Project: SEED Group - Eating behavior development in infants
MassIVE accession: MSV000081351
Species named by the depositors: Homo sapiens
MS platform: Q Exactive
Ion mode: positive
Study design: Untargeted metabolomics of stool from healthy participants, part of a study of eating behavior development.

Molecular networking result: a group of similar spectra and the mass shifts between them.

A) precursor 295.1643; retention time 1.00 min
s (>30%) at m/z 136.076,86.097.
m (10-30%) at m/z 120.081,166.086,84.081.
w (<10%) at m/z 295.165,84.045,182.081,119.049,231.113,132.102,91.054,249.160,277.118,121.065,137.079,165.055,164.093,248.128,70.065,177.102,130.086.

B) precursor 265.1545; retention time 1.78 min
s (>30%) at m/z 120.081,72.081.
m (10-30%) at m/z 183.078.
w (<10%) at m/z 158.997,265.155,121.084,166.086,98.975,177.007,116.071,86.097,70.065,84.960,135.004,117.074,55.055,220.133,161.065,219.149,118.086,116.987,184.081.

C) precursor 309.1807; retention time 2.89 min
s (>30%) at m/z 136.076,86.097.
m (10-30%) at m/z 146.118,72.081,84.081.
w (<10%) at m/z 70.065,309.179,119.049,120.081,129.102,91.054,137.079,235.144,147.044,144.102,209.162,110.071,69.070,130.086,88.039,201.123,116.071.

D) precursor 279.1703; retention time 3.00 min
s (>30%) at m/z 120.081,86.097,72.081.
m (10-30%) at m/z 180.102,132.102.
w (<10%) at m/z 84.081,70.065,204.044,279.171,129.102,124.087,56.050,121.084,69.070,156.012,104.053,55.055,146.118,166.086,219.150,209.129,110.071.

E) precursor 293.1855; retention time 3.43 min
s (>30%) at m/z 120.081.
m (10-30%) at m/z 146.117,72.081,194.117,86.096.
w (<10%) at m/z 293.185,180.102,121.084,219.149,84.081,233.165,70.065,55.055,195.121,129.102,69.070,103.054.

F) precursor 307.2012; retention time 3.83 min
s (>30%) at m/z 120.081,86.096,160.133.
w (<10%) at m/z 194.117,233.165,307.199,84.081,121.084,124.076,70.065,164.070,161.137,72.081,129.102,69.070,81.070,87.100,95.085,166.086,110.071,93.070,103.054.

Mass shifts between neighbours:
C - A: 14.016 (+CH2)
C - E: 15.995 (+O)
E - D: 14.015 (+CH2)
F - E: 14.016 (+CH2)
E - B: 28.031 (+C2H4)

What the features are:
A: Diagnostic: 136.076 tyrosine immonium, 120.081 phenylalanine immonium, 86.097 leucine/isoleucine immonium. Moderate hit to H-Tyr-Leu-OH, CC(C)CC(NC(=O)C(N)Cc1ccc(O)cc1)C(=O)O; C15H22N2O4 as [M+H]+. The formula is firmer than the structure.
C: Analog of tyrosyl-proline (NC(Cc1ccc(O)cc1)C(=O)N1CCCC1C(=O)O); mass difference +30.0470, +C2H6. That gives C16H24N2O4 ([M+H]+). The formula is firmer than the structure.
E: Ion C16H25N2O3+, likely [M+H]+ of C16H24N2O3; structure open.
D: Fragments: 120.081 C8H10N+, 86.097 C5H12N+, 72.081 C4H10N+. Ion C15H23N2O3+, likely [M+H]+ of C15H22N2O3; structure open. (p = 0.85)
F: Ion C17H27N2O3+, likely [M+H]+ of C17H26N2O3; structure open.
B: Ion C14H21N2O3+, likely [M+H]+ of C14H20N2O3; structure open.
